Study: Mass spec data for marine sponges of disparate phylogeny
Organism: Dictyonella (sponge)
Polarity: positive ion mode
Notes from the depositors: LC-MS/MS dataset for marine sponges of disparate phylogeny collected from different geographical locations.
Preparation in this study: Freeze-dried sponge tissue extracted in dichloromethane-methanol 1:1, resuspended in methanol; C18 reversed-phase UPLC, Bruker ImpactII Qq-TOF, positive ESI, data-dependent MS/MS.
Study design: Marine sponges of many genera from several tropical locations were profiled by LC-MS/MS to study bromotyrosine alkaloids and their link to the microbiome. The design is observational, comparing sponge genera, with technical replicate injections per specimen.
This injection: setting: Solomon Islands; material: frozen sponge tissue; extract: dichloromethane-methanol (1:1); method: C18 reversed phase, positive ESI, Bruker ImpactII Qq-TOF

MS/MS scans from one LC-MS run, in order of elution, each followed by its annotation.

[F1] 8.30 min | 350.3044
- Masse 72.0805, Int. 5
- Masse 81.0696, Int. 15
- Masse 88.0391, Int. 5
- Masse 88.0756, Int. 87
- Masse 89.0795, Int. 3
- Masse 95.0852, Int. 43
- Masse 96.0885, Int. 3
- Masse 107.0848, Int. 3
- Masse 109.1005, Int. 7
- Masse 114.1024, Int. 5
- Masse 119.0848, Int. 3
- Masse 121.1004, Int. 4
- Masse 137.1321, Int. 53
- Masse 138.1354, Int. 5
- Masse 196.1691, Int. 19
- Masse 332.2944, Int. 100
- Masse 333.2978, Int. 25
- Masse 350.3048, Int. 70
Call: Ion formula C22H40NO2+; adduct and structure open.
Peaks: 350.3048: C22H40NO2+ precursor; 332.2944: C22H38NO+ (H2O lost); 196.1691: C12H22NO+ (C10H18O lost); 109.1005: C8H13+; 95.0852: C7H11+; 88.0756: C4H10NO+; 88.0391: C3H6NO2+; 81.0696: C6H9+; 72.0805: C4H10N+

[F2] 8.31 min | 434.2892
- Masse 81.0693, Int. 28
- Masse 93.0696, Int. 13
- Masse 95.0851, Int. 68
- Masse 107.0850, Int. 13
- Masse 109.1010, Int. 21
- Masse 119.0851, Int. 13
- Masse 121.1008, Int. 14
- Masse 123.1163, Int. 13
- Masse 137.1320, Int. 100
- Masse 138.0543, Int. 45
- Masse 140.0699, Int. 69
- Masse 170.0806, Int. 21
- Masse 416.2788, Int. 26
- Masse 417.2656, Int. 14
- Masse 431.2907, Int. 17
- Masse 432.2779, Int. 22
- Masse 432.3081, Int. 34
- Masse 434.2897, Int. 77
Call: Ion formula C25H40NO5+; adduct and structure open.
Peaks: 434.2897: C25H40NO5+ precursor; 417.2656: C25H37O5+ (NH3 lost); 416.2788: C25H38NO4+ (H2O lost); 170.0806: C8H12NO3+; 140.0699: C7H10NO2+; 138.0543: C7H8NO2+; 119.0851: C9H11+; 109.1010: C8H13+; 107.0850: C8H11+; 95.0851: C7H11+; 93.0696: C7H9+; 81.0693: C6H9+

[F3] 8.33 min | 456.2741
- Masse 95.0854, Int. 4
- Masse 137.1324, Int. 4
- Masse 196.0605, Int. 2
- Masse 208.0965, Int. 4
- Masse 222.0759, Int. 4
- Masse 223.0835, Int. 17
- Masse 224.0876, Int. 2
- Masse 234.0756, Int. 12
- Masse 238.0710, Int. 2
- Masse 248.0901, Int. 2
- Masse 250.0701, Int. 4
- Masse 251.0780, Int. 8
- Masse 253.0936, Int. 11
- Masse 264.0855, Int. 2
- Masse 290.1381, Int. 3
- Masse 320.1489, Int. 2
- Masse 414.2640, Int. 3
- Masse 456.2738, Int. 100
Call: Ion formula C25H39NNaO5+; adduct and structure open. This ion alone may not settle the call.
Peaks: 456.2738: C25H39NNaO5+ precursor; 238.0710: C11H12NO5+; 234.0756: C12H12NO4+; 222.0759: C11H12NO4+; 208.0965: C11H14NO3+; 196.0605: C9H10NO4+; 95.0854: C7H11+

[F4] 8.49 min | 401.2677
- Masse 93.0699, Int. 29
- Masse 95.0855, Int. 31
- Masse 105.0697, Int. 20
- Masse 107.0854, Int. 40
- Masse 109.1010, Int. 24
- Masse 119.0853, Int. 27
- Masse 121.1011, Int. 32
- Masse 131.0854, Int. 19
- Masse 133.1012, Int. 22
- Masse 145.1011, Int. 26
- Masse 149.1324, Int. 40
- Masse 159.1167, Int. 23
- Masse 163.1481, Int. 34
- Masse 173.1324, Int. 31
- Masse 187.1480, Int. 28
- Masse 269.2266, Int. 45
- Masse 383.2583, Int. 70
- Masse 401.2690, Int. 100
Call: Ion formula C25H37O4+; adduct and structure open.
Peaks: 401.2690: C25H37O4+ precursor; 383.2583: C25H35O3+ (H2O lost); 269.2266: C20H29+ (C5H8O4 lost); 187.1480: C14H19+; 173.1324: C13H17+; 163.1481: C12H19+; 159.1167: C12H15+; 149.1324: C11H17+; 145.1011: C11H13+; 133.1012: C10H13+; 131.0854: C10H11+; 119.0853: C9H11+; 109.1010: C8H13+; 107.0854: C8H11+; 105.0697: C8H9+; 95.0855: C7H11+; 93.0699: C7H9+

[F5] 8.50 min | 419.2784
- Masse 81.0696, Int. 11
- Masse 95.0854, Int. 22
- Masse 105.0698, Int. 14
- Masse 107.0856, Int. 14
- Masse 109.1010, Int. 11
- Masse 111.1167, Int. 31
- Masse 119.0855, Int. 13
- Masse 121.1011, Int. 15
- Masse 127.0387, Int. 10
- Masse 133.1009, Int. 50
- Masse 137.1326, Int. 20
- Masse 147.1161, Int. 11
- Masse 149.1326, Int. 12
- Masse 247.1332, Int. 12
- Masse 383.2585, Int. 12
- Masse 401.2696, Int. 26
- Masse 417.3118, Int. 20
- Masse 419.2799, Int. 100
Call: Ion formula C25H39O5+; adduct and structure open.
Peaks: 401.2696: C25H37O4+ (H2O lost); 383.2585: C25H35O3+ (2 H2O lost); 247.1332: C15H19O3+ (C10H20O2 lost); 149.1326: C11H17+; 147.1161: C11H15+; 133.1009: C10H13+; 127.0387: C6H7O3+; 119.0855: C9H11+; 111.1167: C8H15+; 109.1010: C8H13+; 107.0856: C8H11+; 105.0698: C8H9+; 95.0854: C7H11+; 81.0696: C6H9+

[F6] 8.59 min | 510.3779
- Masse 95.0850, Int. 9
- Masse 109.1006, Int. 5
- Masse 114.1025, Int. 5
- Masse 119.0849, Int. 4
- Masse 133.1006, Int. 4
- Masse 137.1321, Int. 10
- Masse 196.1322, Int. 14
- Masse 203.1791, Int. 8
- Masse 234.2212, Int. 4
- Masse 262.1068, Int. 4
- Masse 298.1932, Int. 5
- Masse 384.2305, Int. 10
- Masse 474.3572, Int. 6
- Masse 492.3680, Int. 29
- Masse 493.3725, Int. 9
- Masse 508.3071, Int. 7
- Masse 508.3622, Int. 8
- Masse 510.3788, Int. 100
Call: Ion formula C29H52NO6+; adduct and structure open.
Peaks: 510.3788: C29H52NO6+ precursor; 492.3680: C29H50NO5+ (H2O lost); 474.3572: C29H48NO4+ (2 H2O lost); 262.1068: C14H16NO4+; 234.2212: C16H28N+; 203.1791: C15H23+; 196.1322: C11H18NO2+; 133.1006: C10H13+; 119.0849: C9H11+; 109.1006: C8H13+; 95.0850: C7H11+

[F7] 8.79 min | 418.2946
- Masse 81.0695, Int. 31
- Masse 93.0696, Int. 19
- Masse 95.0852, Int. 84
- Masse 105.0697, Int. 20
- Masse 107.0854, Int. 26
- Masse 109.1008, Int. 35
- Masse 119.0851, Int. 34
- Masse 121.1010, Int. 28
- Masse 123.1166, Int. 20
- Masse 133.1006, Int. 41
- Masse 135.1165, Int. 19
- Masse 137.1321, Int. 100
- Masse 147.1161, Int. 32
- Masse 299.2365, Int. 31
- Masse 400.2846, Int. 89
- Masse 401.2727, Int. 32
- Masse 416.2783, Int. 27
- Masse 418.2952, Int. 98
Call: Ion formula C25H40NO4+; adduct and structure open.
Peaks: 418.2952: C25H40NO4+ precursor; 400.2846: C25H38NO3+ (H2O lost); 299.2365: C21H31O+ (C4H9NO3 lost); 147.1161: C11H15+; 135.1165: C10H15+; 133.1006: C10H13+; 119.0851: C9H11+; 109.1008: C8H13+; 107.0854: C8H11+; 105.0697: C8H9+; 95.0852: C7H11+; 93.0696: C7H9+; 81.0695: C6H9+

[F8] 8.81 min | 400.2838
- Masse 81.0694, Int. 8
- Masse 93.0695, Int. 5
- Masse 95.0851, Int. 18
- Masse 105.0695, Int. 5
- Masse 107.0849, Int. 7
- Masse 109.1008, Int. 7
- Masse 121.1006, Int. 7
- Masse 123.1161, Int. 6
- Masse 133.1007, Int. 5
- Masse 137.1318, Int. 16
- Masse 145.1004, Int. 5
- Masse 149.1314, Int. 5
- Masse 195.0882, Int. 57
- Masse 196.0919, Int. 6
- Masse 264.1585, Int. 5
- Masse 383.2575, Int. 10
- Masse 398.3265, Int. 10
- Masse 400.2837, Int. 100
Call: Tentative composition C25H38NO3+. Possibly an in-source product of F7.
Peaks: 400.2837: C25H38NO3+ precursor; 383.2575: C25H35O3+ (NH3 lost); 264.1585: C15H22NO3+ (C10H16 lost); 149.1314: C11H17+; 145.1004: C11H13+; 133.1007: C10H13+; 109.1008: C8H13+; 107.0849: C8H11+; 105.0695: C8H9+; 95.0851: C7H11+; 93.0695: C7H9+; 81.0694: C6H9+

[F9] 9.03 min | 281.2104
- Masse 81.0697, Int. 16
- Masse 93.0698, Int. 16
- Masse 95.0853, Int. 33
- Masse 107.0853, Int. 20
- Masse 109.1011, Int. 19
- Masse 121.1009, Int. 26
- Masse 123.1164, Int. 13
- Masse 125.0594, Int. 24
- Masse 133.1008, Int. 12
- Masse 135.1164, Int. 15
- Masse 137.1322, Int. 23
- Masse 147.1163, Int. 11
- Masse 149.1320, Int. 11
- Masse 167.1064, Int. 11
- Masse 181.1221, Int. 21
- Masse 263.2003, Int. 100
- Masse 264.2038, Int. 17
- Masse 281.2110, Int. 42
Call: Ion formula C17H29O3+; adduct and structure open.
Peaks: 281.2110: C17H29O3+ precursor; 263.2003: C17H27O2+ (H2O lost); 181.1221: C11H17O2+ (C6H12O lost); 167.1064: C10H15O2+ (C7H14O lost); 149.1320: C11H17+ (C6H12O3 lost); 147.1163: C11H15+ (C6H14O3 lost); 135.1164: C10H15+ (C7H14O3 lost); 133.1008: C10H13+ (C7H16O3 lost); 125.0594: C7H9O2+ (C10H20O lost); 109.1011: C8H13+ (C9H16O3 lost); 107.0853: C8H11+ (C9H18O3 lost); 95.0853: C7H11+ (C10H18O3 lost); 93.0698: C7H9+ (C10H20O3 lost); 81.0697: C6H9+

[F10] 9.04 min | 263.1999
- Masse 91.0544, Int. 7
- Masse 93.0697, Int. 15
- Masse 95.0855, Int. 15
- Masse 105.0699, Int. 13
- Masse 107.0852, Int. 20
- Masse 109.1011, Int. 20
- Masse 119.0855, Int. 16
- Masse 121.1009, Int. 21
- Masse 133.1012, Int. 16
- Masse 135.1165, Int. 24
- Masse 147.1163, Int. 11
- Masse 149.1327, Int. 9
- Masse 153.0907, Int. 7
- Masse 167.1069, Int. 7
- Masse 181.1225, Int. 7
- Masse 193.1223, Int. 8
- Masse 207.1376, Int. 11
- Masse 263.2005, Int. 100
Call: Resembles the [M+H-H2O]+ spectrum of FA 18:3;O (m/z 277.2162); the precursor differs by -CH2. That gives C17H27O2+. The scaffold is a hypothesis. May be an in-source fragment of F9.
Peaks: 263.2005: C17H27O2+ precursor; 207.1376: C13H19O2+ (C4H8 lost); 193.1223: C12H17O2+ (C5H10 lost); 181.1225: C11H17O2+ (C6H10 lost); 167.1069: C10H15O2+ (C7H12 lost); 153.0907: C9H13O2+ (C8H14 lost); 149.1327: C11H17+ (C6H10O2 lost); 147.1163: C11H15+ (C6H12O2 lost); 135.1165: C10H15+ (C7H12O2 lost); 133.1012: C10H13+ (C7H14O2 lost); 119.0855: C9H11+ (C8H16O2 lost); 109.1011: C8H13+ (C9H14O2 lost); 107.0852: C8H11+ (C9H16O2 lost); 105.0699: C8H9+ (C9H18O2 lost); 95.0855: C7H11+ (C10H16O2 lost); 93.0697: C7H9+ (C10H18O2 lost); 91.0544: C7H7+ (C10H20O2 lost)

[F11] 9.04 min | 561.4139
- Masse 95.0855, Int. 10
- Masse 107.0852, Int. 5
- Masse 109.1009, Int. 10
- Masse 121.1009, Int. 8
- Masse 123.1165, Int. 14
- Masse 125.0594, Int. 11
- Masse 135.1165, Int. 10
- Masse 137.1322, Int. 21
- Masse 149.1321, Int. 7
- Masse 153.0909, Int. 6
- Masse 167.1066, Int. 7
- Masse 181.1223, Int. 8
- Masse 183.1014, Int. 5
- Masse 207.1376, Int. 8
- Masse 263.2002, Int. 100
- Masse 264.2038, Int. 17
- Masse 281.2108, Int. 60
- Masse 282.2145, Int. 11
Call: Ion formula C34H57O6+; adduct and structure open.
Peaks: 281.2108: C17H29O3+; 263.2002: C17H27O2+; 207.1376: C13H19O2+; 183.1014: C10H15O3+; 181.1223: C11H17O2+; 167.1066: C10H15O2+; 153.0909: C9H13O2+; 149.1321: C11H17+; 135.1165: C10H15+; 125.0594: C7H9O2+; 109.1009: C8H13+; 107.0852: C8H11+; 95.0855: C7H11+

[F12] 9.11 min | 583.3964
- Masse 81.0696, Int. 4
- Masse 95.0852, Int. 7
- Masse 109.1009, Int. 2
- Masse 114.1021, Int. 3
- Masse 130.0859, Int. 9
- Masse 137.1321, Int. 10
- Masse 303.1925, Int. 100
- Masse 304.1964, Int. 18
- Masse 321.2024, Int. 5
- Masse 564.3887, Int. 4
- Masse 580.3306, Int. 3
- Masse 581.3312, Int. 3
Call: Ion formula C34H56NaO6+; adduct and structure open. This ion alone may not settle the call.
Peaks: 321.2024: C17H30NaO4+; 303.1925: C17H28NaO3+; 95.0852: C7H11+

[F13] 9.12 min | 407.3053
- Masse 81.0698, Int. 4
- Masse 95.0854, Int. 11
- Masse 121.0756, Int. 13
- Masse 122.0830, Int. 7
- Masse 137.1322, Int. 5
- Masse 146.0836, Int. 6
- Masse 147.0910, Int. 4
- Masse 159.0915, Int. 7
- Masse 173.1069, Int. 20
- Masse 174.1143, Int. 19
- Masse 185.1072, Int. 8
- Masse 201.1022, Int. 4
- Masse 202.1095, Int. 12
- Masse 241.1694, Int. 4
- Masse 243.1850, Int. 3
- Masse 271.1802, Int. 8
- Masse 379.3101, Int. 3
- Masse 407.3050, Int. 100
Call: Tentative composition C27H39N2O+.
Peaks: 407.3050: C27H39N2O+ precursor; 379.3101: C26H39N2+ (CO lost); 271.1802: C17H23N2O+ (C10H16 lost); 243.1850: C16H23N2+ (C11H16O lost); 241.1694: C16H21N2+ (C11H18O lost); 201.1022: C12H13N2O+; 185.1072: C12H13N2+; 173.1069: C11H13N2+; 159.0915: C10H11N2+; 147.0910: C9H11N2+; 121.0756: C7H9N2+; 95.0854: C7H11+; 81.0698: C6H9+

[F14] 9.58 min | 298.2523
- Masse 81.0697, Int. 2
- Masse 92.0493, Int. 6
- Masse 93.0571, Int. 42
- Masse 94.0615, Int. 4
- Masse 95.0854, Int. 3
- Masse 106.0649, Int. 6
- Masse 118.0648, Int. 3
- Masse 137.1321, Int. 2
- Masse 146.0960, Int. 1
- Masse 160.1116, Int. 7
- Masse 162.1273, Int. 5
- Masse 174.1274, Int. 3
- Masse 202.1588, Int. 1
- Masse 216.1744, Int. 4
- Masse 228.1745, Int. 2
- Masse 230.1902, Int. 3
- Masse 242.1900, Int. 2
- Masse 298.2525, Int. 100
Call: C21H32N+; most likely C21H31N as [M+H]+. No structure assigned.
Peaks: 298.2525: C21H32N+ precursor; 230.1902: C16H24N+ (C5H8 lost); 228.1745: C16H22N+ (C5H10 lost); 216.1744: C15H22N+ (C6H10 lost); 174.1274: C12H16N+ (C9H16 lost); 162.1273: C11H16N+ (C10H16 lost); 160.1116: C11H14N+ (C10H18 lost); 118.0648: C8H8N+ (C13H24 lost); 106.0649: C7H8N+ (C14H24 lost); 95.0854: C7H11+; 92.0493: C6H6N+; 81.0697: C6H9+
Chance of each structure for C21H31N [M+H]+: CC(=CCCc1cccnc1)CCC1=C(C)CCCC1(C)C (0.17); CC(C)=CCCC(C)=CCCC(C)=CCCc1cccnc1 (in silico) (0.16); something else (0.67)

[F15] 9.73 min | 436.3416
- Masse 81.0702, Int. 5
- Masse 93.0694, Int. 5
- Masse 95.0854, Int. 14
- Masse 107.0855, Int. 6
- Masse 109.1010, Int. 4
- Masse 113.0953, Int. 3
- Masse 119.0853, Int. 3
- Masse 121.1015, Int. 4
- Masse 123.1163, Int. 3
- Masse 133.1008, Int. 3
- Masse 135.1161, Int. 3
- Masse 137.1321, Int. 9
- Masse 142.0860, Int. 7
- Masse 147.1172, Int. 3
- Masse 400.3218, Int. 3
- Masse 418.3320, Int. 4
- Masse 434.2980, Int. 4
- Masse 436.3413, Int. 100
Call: C26H46NO4+; most likely C26H45NO4 as [M+H]+. No structure assigned.
Peaks: 436.3413: C26H46NO4+ precursor; 418.3320: C26H44NO3+ (H2O lost); 400.3218: C26H42NO2+ (2 H2O lost); 147.1172: C11H15+; 142.0860: C7H12NO2+; 135.1161: C10H15+; 133.1008: C10H13+; 119.0853: C9H11+; 113.0953: C7H13O+; 109.1010: C8H13+; 107.0855: C8H11+; 95.0854: C7H11+; 93.0694: C7H9+; 81.0702: C6H9+

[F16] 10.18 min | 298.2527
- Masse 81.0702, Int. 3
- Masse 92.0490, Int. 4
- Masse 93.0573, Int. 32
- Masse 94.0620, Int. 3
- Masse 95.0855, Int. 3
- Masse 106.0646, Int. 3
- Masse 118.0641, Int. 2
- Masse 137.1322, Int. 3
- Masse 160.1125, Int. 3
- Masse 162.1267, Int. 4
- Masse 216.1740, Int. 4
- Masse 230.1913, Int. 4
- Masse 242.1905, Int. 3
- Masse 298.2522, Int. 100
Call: Ion formula C21H32N+; adduct and structure open.
Peaks: 298.2522: C21H32N+ precursor; 242.1905: C17H24N+ (C4H8 lost); 230.1913: C16H24N+ (C5H8 lost); 216.1740: C15H22N+ (C6H10 lost); 162.1267: C11H16N+ (C10H16 lost); 160.1125: C11H14N+ (C10H18 lost); 118.0641: C8H8N+ (C13H24 lost); 106.0646: C7H8N+ (C14H24 lost); 95.0855: C7H11+; 92.0490: C6H6N+; 81.0702: C6H9+

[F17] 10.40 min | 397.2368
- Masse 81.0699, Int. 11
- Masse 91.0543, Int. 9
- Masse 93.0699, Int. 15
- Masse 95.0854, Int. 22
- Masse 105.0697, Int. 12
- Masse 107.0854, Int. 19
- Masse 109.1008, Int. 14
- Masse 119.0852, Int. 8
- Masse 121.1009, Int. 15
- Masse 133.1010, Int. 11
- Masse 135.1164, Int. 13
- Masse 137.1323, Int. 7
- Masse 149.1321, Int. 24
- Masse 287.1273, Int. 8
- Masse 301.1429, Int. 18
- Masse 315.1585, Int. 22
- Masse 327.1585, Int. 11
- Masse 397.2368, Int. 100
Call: Tentative composition C25H33O4+.
Peaks: 397.2368: C25H33O4+ precursor; 327.1585: C20H23O4+ (C5H10 lost); 315.1585: C19H23O4+ (C6H10 lost); 301.1429: C18H21O4+ (C7H12 lost); 287.1273: C17H19O4+ (C8H14 lost); 149.1321: C11H17+; 135.1164: C10H15+; 133.1010: C10H13+; 119.0852: C9H11+; 109.1008: C8H13+; 107.0854: C8H11+; 105.0697: C8H9+; 95.0854: C7H11+; 93.0699: C7H9+; 91.0543: C7H7+; 81.0699: C6H9+

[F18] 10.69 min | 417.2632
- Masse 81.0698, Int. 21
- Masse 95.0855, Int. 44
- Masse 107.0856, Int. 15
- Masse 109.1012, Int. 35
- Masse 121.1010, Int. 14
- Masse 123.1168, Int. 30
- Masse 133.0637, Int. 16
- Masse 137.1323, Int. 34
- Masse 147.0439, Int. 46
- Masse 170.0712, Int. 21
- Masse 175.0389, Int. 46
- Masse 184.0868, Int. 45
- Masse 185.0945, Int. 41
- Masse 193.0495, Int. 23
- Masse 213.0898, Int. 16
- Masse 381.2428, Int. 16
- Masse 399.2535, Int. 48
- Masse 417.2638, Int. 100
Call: Ion formula C25H37O5+; adduct and structure open.
Peaks: 417.2638: C25H37O5+ precursor; 399.2535: C25H35O4+ (H2O lost); 381.2428: C25H33O3+ (2 H2O lost); 213.0898: C14H13O2+; 193.0495: C10H9O4+; 185.0945: C13H13O+; 175.0389: C10H7O3+; 147.0439: C9H7O2+; 133.0637: C9H9O+; 109.1012: C8H13+; 107.0856: C8H11+; 95.0855: C7H11+; 81.0698: C6H9+

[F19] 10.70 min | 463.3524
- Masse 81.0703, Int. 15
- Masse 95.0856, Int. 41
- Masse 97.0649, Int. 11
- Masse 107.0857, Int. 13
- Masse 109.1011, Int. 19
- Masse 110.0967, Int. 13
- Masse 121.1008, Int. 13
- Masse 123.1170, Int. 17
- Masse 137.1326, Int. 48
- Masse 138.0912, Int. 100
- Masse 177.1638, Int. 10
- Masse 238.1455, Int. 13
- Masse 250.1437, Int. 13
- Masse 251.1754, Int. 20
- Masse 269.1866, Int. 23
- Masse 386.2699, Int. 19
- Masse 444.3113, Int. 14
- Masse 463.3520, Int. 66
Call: Tentative composition C27H47N2O4+.
Peaks: 463.3520: C27H47N2O4+ precursor; 386.2699: C24H36NO3+ (C3H11NO lost); 269.1866: C14H25N2O3+ (C13H22O lost); 251.1754: C14H23N2O2+; 250.1437: C14H20NO3+; 238.1455: C13H20NO3+; 177.1638: C13H21+; 138.0912: C8H12NO+; 110.0967: C7H12N+; 109.1011: C8H13+; 107.0857: C8H11+; 97.0649: C6H9O+; 95.0856: C7H11+; 81.0703: C6H9+

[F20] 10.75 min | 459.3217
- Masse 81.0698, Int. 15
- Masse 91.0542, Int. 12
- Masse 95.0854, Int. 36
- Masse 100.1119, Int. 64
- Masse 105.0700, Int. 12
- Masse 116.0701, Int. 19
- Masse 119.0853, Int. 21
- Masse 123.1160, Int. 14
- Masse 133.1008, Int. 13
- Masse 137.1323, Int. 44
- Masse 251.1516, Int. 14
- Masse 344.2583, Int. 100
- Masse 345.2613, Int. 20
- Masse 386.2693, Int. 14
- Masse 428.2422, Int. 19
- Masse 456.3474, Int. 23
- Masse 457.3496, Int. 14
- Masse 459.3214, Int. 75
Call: C27H43N2O4+; most likely C27H42N2O4 as [M+H]+. No structure assigned.
Peaks: 459.3214: C27H43N2O4+ precursor; 386.2693: C24H36NO3+ (C3H7NO lost); 344.2583: C22H34NO2+ (C5H9NO2 lost); 133.1008: C10H13+; 119.0853: C9H11+; 116.0701: C5H10NO2+; 105.0700: C8H9+; 100.1119: C6H14N+; 95.0854: C7H11+; 91.0542: C7H7+; 81.0698: C6H9+

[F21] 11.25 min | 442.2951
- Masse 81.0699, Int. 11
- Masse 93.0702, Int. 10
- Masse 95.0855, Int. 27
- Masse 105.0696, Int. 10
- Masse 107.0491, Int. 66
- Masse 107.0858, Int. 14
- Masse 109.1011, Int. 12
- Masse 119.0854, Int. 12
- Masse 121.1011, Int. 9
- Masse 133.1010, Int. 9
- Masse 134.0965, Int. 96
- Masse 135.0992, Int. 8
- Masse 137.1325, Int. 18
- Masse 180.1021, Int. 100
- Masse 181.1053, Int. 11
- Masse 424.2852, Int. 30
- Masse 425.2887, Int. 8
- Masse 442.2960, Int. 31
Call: Ion formula C27H40NO4+; adduct and structure open. Likely class: Macrolide lactams.
Peaks: 442.2960: C27H40NO4+ precursor; 424.2852: C27H38NO3+ (H2O lost); 180.1021: C10H14NO2+; 134.0965: C9H12N+; 133.1010: C10H13+; 119.0854: C9H11+; 109.1011: C8H13+; 107.0858: C8H11+; 107.0491: C7H7O+; 105.0696: C8H9+; 95.0855: C7H11+; 93.0702: C7H9+; 81.0699: C6H9+

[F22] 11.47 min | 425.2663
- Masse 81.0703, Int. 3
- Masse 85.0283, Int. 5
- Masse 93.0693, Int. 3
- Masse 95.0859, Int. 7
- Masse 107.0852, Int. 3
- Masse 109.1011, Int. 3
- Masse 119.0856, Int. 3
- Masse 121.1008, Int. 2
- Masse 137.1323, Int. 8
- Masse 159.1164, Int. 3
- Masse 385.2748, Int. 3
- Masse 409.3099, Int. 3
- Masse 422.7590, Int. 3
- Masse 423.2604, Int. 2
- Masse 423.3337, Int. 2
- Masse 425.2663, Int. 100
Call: Ion formula C25H38NaO4+; adduct and structure open. This ion alone may not settle the call.
Peaks: 425.2663: C25H38NaO4+ precursor; 385.2748: C25H37O3+ (HNaO lost); 159.1164: C12H15+; 119.0856: C9H11+; 109.1011: C8H13+; 107.0852: C8H11+; 95.0859: C7H11+; 93.0693: C7H9+; 85.0283: C4H5O2+; 81.0703: C6H9+

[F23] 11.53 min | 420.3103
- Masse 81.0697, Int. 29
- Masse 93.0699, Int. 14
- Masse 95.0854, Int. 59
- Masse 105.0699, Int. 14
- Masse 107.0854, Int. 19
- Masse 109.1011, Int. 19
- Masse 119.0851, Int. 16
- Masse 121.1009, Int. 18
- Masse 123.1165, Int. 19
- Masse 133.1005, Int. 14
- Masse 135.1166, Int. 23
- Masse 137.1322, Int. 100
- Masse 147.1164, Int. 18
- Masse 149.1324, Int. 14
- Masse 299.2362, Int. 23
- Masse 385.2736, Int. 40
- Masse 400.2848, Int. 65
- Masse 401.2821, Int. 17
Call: Ion formula C25H42NO4+; adduct and structure open. Likely class: Prenol lipids.
Peaks: 385.2736: C25H37O3+ (H2O + NH3 lost); 299.2362: C21H31O+ (C4H11NO3 lost); 149.1324: C11H17+; 147.1164: C11H15+; 135.1166: C10H15+; 133.1005: C10H13+; 119.0851: C9H11+; 109.1011: C8H13+; 107.0854: C8H11+; 105.0699: C8H9+; 95.0854: C7H11+; 93.0699: C7H9+; 81.0697: C6H9+

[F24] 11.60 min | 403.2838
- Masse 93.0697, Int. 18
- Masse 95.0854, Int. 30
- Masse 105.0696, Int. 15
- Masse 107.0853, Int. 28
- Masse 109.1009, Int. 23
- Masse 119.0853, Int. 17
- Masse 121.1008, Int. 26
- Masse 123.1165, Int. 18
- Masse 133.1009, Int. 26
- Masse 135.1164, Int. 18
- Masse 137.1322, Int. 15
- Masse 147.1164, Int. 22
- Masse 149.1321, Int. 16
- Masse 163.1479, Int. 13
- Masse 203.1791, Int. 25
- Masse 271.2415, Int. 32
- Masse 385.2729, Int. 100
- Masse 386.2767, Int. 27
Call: Level 3: related to the [M+H-H2O]+ ion of ChenoDeoxyCholic acid, CC(CCC(=O)O)C1CCC2C3C(O)CC4CC(O)CCC4(C)C3CCC12C, with +CO (+27.9949 Da). That gives C25H39O4+. Treat the relationship as a lead only.
Peaks: 385.2729: C25H37O3+ (H2O lost); 163.1479: C12H19+; 149.1321: C11H17+; 147.1164: C11H15+; 135.1164: C10H15+; 133.1009: C10H13+; 119.0853: C9H11+; 109.1009: C8H13+; 107.0853: C8H11+; 105.0696: C8H9+; 95.0854: C7H11+; 93.0697: C7H9+

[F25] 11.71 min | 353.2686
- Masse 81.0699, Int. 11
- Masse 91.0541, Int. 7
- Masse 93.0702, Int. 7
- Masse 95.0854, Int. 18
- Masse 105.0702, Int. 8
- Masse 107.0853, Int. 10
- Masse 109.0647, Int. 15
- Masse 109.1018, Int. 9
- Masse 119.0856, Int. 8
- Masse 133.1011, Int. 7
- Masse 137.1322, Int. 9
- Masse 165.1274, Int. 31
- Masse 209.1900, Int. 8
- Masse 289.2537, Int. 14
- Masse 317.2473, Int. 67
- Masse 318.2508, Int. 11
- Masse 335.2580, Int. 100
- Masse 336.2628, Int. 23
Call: C21H37O4+; most likely C21H36O4 as [M+H]+. No structure assigned.
Peaks: 335.2580: C21H35O3+ (H2O lost); 317.2473: C21H33O2+ (2 H2O lost); 289.2537: C20H33O+ (CH2O2 + H2O lost); 209.1900: C14H25O+ (C7H12O3 lost); 165.1274: C11H17O+ (C10H20O3 lost); 133.1011: C10H13+; 119.0856: C9H11+; 109.1018: C8H13+; 109.0647: C7H9O+; 107.0853: C8H11+; 105.0702: C8H9+; 95.0854: C7H11+; 93.0702: C7H9+; 91.0541: C7H7+; 81.0699: C6H9+

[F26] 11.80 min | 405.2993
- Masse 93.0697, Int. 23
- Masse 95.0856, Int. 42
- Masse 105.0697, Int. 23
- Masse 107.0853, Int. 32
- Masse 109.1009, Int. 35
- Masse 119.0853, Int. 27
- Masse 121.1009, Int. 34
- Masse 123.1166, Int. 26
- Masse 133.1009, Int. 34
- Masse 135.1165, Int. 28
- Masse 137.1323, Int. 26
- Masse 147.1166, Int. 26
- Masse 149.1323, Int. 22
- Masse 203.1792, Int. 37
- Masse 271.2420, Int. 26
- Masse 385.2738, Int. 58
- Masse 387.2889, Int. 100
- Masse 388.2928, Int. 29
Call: Ion formula C25H41O4+; adduct and structure open. Likely class: Prenol lipids.
Peaks: 387.2889: C25H39O3+ (H2O lost); 271.2420: C20H31+ (C5H10O4 lost); 203.1792: C15H23+; 149.1323: C11H17+; 147.1166: C11H15+; 135.1165: C10H15+; 133.1009: C10H13+; 119.0853: C9H11+; 109.1009: C8H13+; 107.0853: C8H11+; 105.0697: C8H9+; 95.0856: C7H11+; 93.0697: C7H9+

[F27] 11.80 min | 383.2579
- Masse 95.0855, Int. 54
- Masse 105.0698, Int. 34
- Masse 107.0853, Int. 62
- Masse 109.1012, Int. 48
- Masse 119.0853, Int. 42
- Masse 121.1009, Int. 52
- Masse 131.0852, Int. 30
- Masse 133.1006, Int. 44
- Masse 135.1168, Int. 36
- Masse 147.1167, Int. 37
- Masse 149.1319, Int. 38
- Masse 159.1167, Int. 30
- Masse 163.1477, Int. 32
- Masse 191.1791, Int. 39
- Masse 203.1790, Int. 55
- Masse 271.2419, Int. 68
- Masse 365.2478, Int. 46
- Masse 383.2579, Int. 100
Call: Ion formula C25H35O3+; adduct and structure open.
Peaks: 383.2579: C25H35O3+ precursor; 365.2478: C25H33O2+ (H2O lost); 271.2419: C20H31+ (C5H4O3 lost); 203.1790: C15H23+ (C10H12O3 lost); 191.1791: C14H23+ (C11H12O3 lost); 163.1477: C12H19+; 159.1167: C12H15+; 149.1319: C11H17+; 147.1167: C11H15+; 135.1168: C10H15+; 133.1006: C10H13+; 131.0852: C10H11+; 119.0853: C9H11+; 109.1012: C8H13+; 107.0853: C8H11+; 105.0698: C8H9+; 95.0855: C7H11+

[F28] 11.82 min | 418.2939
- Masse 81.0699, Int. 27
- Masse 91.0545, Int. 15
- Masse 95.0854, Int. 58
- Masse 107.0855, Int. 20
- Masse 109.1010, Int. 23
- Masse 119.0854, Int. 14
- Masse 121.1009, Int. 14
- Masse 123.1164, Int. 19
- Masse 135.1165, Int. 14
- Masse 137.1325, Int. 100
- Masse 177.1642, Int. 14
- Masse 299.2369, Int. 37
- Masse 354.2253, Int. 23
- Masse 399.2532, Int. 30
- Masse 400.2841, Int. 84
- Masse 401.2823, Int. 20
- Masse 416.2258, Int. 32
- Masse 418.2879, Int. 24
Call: Ion formula C25H40NO4+; adduct and structure open.
Peaks: 400.2841: C25H38NO3+ (H2O lost); 299.2369: C21H31O+ (C4H9NO3 lost); 177.1642: C13H21+; 135.1165: C10H15+; 119.0854: C9H11+; 109.1010: C8H13+; 107.0855: C8H11+; 95.0854: C7H11+; 91.0545: C7H7+; 81.0699: C6H9+

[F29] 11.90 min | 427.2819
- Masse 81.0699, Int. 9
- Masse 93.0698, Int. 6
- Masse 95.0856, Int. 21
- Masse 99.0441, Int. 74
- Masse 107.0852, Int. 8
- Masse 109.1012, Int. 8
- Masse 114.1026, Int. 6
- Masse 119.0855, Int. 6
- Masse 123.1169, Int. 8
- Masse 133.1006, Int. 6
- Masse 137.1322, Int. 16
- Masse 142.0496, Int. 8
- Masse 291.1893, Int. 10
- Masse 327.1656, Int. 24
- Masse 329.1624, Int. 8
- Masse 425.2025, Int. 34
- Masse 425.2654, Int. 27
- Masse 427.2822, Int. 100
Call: Ion formula C25H40NaO4+; adduct and structure open. This ion alone may not settle the call.
Peaks: 427.2822: C25H40NaO4+ precursor; 133.1006: C10H13+; 119.0855: C9H11+; 109.1012: C8H13+; 107.0852: C8H11+; 99.0441: C5H7O2+; 95.0856: C7H11+; 93.0698: C7H9+; 81.0699: C6H9+
